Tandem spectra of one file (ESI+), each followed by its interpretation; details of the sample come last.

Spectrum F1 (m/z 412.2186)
strong (>30%): 232.1545 [C11H22NO4+] 394.2075 [C17H32NO9+ (H2O lost)]
medium (5-30%): 85.0291 [C4H5O2+] 100.1126 [C6H14N+] 214.1439 [C11H20NO3+] 376.1968 [C17H30NO8+ (2 H2O lost)] 412.2186 [precursor]
weak (<5%): 97.0290 127.0393 [C6H7O3+] 143.1181 145.0497 166.1228 176.0919 [C7H14NO4+] 196.1333
ID: Likely formula C17H33NO10 ([M+H]+, ion C17H34NO10+). Likely class: Organooxygen compounds. tR 0.7 min.

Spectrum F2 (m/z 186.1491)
strong (>30%): 142.1228 [C8H16NO+ (C2H4O lost)] 186.1490 [precursor]
medium (5-30%): 84.0451 [C4H6NO+] 86.0607 [C4H8NO+] 86.0971 [C5H12N+] 100.0762 [C5H10NO+ (C5H10O lost)] 126.0552 130.0865 [C6H12NO2+ (C4H8 lost)] 168.1385 [C10H18NO+ (H2O lost)]
weak (<5%): 81.0342 82.0658 83.0498 [C5H7O+] 84.0814 88.1127 96.0450 98.0606 [C5H8NO+ (C5H12O lost)] 98.0970 [C6H12N+ (C4H8O2 lost)] 99.0445 [C5H7O2+ (C5H13N lost)] 100.1126 [C6H14N+ (C4H6O2 lost)] 101.0602 [C5H9O2+ (C5H11N lost)] 102.0554 102.0919 112.0762 [C6H10NO+ (C4H10O lost)] 116.0710 [C5H10NO2+ (C5H10 lost)] 126.1280 [C8H16N+ (C2H4O2 lost)] 136.1123 138.0550 138.1279 140.0707 140.1072 140.1436 144.0656 154.1226 [C9H16NO+ (CH4O lost)] 156.1384 [C9H18NO+ (CH2O lost)] 158.1177
ID: Ion formula C10H20NO2+; adduct and structure open. tR 0.7 min.

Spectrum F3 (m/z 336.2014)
strong (>30%): 336.2015 [precursor]
medium (5-30%): 202.1440 [C10H20NO3+] 300.1811 [C15H26NO5+ (2 H2O lost)] 318.1909 [C15H28NO6+ (H2O lost)]
weak (<5%): 81.0327 [C5H5O+] 84.0799 86.0955 88.1111 95.0480 99.0429 100.1110 130.0847 130.1211 146.0812 [C6H12NO3+] 150.1279 [C10H16N+] 160.1333 [C8H18NO2+] 166.0533 168.1383 [C10H18NO+] 180.1386 [C11H18NO+] 184.1338 [C10H18NO2+] 188.1286 [C9H18NO3+] 192.1385 [C12H18NO+] 194.1541 [C12H20NO+] 195.0753 210.1490 [C12H20NO2+] 220.1545 [C10H22NO4+] 222.1489 [C13H20NO2+] 228.1594 [C12H22NO3+] 229.0971 230.0816 240.1595 [C13H22NO3+ (C2H8O4 lost)] 252.1594 [C14H22NO3+ (CH8O4 lost)] 258.1703 [C13H24NO4+ (C2H6O3 lost)] 270.1706 [C14H24NO4+ (CH6O3 lost)] 282.1724 318.1539
ID: Tentative composition C15H30NO7+. tR 0.7 min.

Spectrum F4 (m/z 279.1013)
strong (>30%): 84.0451 [C4H6NO+] 104.0534 [C4H10NS+] 133.0320 [C5H9O2S+] 150.0585 [C5H12NO2S+]
medium (5-30%): 102.0555 [C4H8NO2+] 130.0501 [C5H8NO3+] 168.0656 [C8H10NO3+] 216.0691 [C9H14NO3S+ (CH5NO2 lost)] 262.0745 [C10H16NO5S+ (NH3 lost)] 279.1013 [precursor]
weak (<5%): 122.0604 [C7H8NO+] 170.0637 [C8H12NOS+]
ID: gamma-Glutamylmethionine, C10H18N2O5S, [M+H]+, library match (level 2). SMILES CSCCC(NC(=O)CCC(N)C(=O)O)C(=O)O Stereochemistry is not determined. Belongs to Organic acids and derivatives > Carboxylic acids and derivatives. tR 0.7 min.

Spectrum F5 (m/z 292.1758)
strong (>30%): 186.1491 [C10H20NO2+] 274.1651 [C13H24NO5+ (H2O lost)] 292.1756 [precursor]
medium (5-30%): 88.1127 [C5H14N+] 99.0446 [C5H7O2+] 130.0865 [C6H12NO2+] 204.1597 [C10H22NO3+ (C3H4O3 lost)]
weak (<5%): 84.0814 86.0971 [C5H12N+] 98.0607 [C5H8NO+] 101.0603 112.0762 114.1282 [C7H16N+] 117.0550 [C5H9O3+] 126.1280 140.1072 [C8H14NO+] 168.1384 [C10H18NO+] 170.1175 186.1147 256.1547
ID: Likely formula C13H25NO6 ([M+H]+, ion C13H26NO6+). tR 0.7 min.

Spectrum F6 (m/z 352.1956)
strong (>30%): 202.1440 [C10H20NO3+] 209.1399 237.1348 [C10H21O6+] 334.1862 [C15H28NO7+ (H2O lost)]
medium (5-30%): 84.0814 [C5H10N+] 110.0717 146.0813 [C6H12NO3+] 164.1185 184.1334 [C10H18NO2+] 188.1283 [C9H18NO3+] 220.1545 [C10H22NO4+] 316.1768 [C15H26NO6+ (2 H2O lost)] 352.1946 [precursor]
weak (<5%): 85.0291 86.0971 [C5H12N+] 88.1128 97.0290 100.1126 [C6H14N+] 105.0704 [C8H9+] 115.0394 116.0710 122.0968 126.0916 138.0663 152.1070 166.1228 [C10H16NO+] 192.1134 200.1280 206.1389
ID: Likely formula C15H29NO8 ([M+H]+, ion C15H30NO8+). tR 0.8 min.

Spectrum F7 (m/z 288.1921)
strong (>30%): 86.0970 [C5H12N+] 129.1025 [C6H13N2O+] 185.1650 [C10H21N2O+]
medium (5-30%): 84.0814 [C5H10N+] 153.1024 [C8H13N2O+] 171.1129 [C8H15N2O2+] 175.1075 [C7H15N2O3+] 189.1235 [C8H17N2O3+ (C5H9NO lost)] 213.1599 [C11H21N2O2+ (C2H5NO2 lost)] 288.1924 [precursor]
weak (<5%): 112.0761
ID: Likely formula C13H25N3O4 ([M+H]+, ion C13H26N3O4+). tR 0.8 min.
Candidates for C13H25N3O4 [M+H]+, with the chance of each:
CC(=O)NC(CCCCN)C(=O)NC(C(=O)O)C(C)C (in silico), p=0.19
other, p=0.81

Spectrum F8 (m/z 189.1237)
strong (>30%): 86.0970 [C5H12N+] 132.1021 [C6H14NO2+ (C2H3NO lost)] 143.1180 [C7H15N2O+ (CH2O2 lost)]
weak (<5%): 75.0560 189.1233 [precursor]
ID: Ion formula C8H17N2O3+; adduct and structure open. Likely class: Carboxylic acids and derivatives. tR 0.8 min.

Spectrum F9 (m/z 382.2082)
strong (>30%): 202.1440 [C10H20NO3+] 364.1968 [C16H30NO8+ (H2O lost)]
medium (5-30%): 85.0291 [C4H5O2+] 105.0704 [C8H9+] 122.0968 [C8H12N+] 146.0813 [C6H12NO3+] 184.1333 [C10H18NO2+] 220.1547 [C10H22NO4+] 232.1545 [C11H22NO4+] 382.2061 [precursor]
weak (<5%): 97.0289 100.1125 127.0393 [C6H7O3+] 145.0498 156.0768 166.1230 214.1438
ID: Likely formula C16H31NO9 ([M+H]+, ion C16H32NO9+). Likely class: Organooxygen compounds. tR 0.8 min.

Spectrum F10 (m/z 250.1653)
strong (>30%): 232.1545 [C11H22NO4+ (H2O lost)]
medium (5-30%): 100.1126 [C6H14N+] 176.0920 [C7H14NO4+ (C4H10O lost)] 214.1441 [C11H20NO3+ (2 H2O lost)] 250.1653 [precursor]
weak (<5%): 88.1127 166.1227
ID: Likely formula C11H23NO5 ([M+H]+, ion C11H24NO5+). Likely class: Organooxygen compounds. tR 0.8 min.
Candidates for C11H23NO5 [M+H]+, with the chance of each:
3,4,5,6-tetrahydroxy-2-(pentylamino)hexanal, CCCCCNC(C=O)C(O)C(O)C(O)CO, p=0.09
CC(C)CCNCC1OC(O)(CO)C(O)C1O, p=0.04
CC(C)CCNC(C=O)C(O)C(O)C(O)CO (in silico), p=0.03
other, p=0.84

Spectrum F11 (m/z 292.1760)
strong (>30%): 186.1491 [C10H20NO2+] 274.1652 [C13H24NO5+ (H2O lost)] 292.1757 [precursor]
medium (5-30%): 88.1127 [C5H14N+] 99.0446 [C5H7O2+] 105.0704 [C8H9+] 130.0866 [C6H12NO2+] 168.1385 [C10H18NO+] 204.1597 [C10H22NO3+ (C3H4O3 lost)]
weak (<5%): 83.0498 84.0815 86.0971 [C5H12N+] 98.0607 101.0603 [C5H9O2+] 112.0761 [C6H10NO+] 114.1283 117.0549 [C5H9O3+] 122.0968 [C8H12N+] 126.1283 130.1230 133.0612 140.1073 [C8H14NO+] 186.1146 256.1548 264.0351
ID: Likely formula C13H25NO6 ([M+H]+, ion C13H26NO6+). tR 0.8 min.

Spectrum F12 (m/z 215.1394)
strong (>30%): 116.0710 [C5H10NO2+ (C5H9NO lost)]
medium (5-30%): 198.0763 215.1391 [precursor]
ID: Likely formula C10H18N2O3 ([M+H]+, ion C10H19N2O3+). Likely class: Carboxylic acids and derivatives. tR 0.9 min.
Candidates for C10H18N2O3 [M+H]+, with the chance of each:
Valylproline, CC(C)C(N)C(=O)N1CCCC1C(=O)O, p=0.38
other, p=0.62

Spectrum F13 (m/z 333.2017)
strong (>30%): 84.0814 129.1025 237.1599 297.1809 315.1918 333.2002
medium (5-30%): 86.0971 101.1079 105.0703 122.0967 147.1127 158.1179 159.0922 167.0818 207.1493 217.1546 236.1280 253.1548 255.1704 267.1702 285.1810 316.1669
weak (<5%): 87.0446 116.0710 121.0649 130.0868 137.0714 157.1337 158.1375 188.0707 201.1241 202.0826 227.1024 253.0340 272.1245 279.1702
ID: Unassigned. tR 0.9 min.

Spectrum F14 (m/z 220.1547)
strong (>30%): 202.1439 [C10H20NO3+ (H2O lost)]
medium (5-30%): 146.0813 [C6H12NO3+ (C4H10O lost)] 220.1544 [precursor]
weak (<5%): 88.1126 100.1126
ID: Ion formula C10H22NO4+; adduct and structure open. tR 0.9 min.

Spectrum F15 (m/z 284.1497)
strong (>30%): 105.0703 [C8H9+] 266.1388 [C14H20NO4+ (H2O lost)]
medium (5-30%): 134.0966 [C9H12N+] 248.1283 [C14H18NO3+ (2 H2O lost)] 284.1498 [precursor]
weak (<5%): 122.0967 [C8H12N+]
ID: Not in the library, but it fragments like a known compound (OCC(O)C(O)C(O)C(CO)NCCc1ccccc1) offset by -2.0157 = -H2. So [M+H]+ of C14H21NO5. Likely change: two fewer hydrogens (one more ring or double bond). tR 0.9 min.

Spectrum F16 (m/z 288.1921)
strong (>30%): 86.0971 [C5H12N+] 129.1025 [C6H13N2O+] 185.1650 [C10H21N2O+]
medium (5-30%): 84.0814 [C5H10N+] 153.1024 [C8H13N2O+] 171.1129 [C8H15N2O2+] 175.1077 [C7H15N2O3+] 189.1236 [C8H17N2O3+ (C5H9NO lost)] 213.1599 [C11H21N2O2+ (C2H5NO2 lost)] 288.1935 [precursor]
weak (<5%): 105.0704 [C8H9+] 112.0761 122.0967 162.0552
ID: Likely formula C13H25N3O4 ([M+H]+, ion C13H26N3O4+). tR 0.9 min.
Candidates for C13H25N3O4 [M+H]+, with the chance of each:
CC(=O)NC(CCCCN)C(=O)NC(C(=O)O)C(C)C (in silico), p=0.19
other, p=0.81

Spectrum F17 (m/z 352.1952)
strong (>30%): 202.1440 [C10H20NO3+] 334.1862 [C15H28NO7+ (H2O lost)]
medium (5-30%): 105.0704 [C8H9+] 122.0968 [C8H12N+] 126.0917 [C7H12NO+] 146.0814 [C6H12NO3+] 184.1334 [C10H18NO2+] 188.1286 [C9H18NO3+] 220.1547 [C10H22NO4+] 231.1344 352.1950 [precursor]
weak (<5%): 84.0815 85.0290 86.0970 88.1127 100.1126 110.0719 115.0393 166.1228 190.0504 209.1400 213.1239 237.1370 316.1772 [C15H26NO6+ (2 H2O lost)]
ID: Likely formula C15H29NO8 ([M+H]+, ion C15H30NO8+). tR 0.9 min.

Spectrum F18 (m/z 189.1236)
strong (>30%): 86.0970 [C5H12N+] 132.1021 [C6H14NO2+ (C2H3NO lost)] 143.1180 [C7H15N2O+ (CH2O2 lost)]
weak (<5%): 189.1238 [precursor]
ID: Likely formula C8H16N2O3 ([M+H]+, ion C8H17N2O3+). Likely class: Carboxylic acids and derivatives. tR 0.9 min.
Candidates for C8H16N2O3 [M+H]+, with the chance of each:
Gly-Ile, CCC(C)C(NC(=O)CN)C(=O)O, p=0.16
Gly-Leu, CC(C)CC(NC(=O)CN)C(=O)O, p=0.12
other, p=0.72

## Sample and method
Species: Mus musculus
MS platform: Q Exactive
Study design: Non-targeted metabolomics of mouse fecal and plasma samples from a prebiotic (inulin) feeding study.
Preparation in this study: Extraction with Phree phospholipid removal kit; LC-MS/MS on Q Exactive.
Material: feces
Treatment: inulin prebiotic
Extract: Phree phospholipid removal kit
Title: Plasma and Fecal Samples
Keywords: metabolomics, plasma
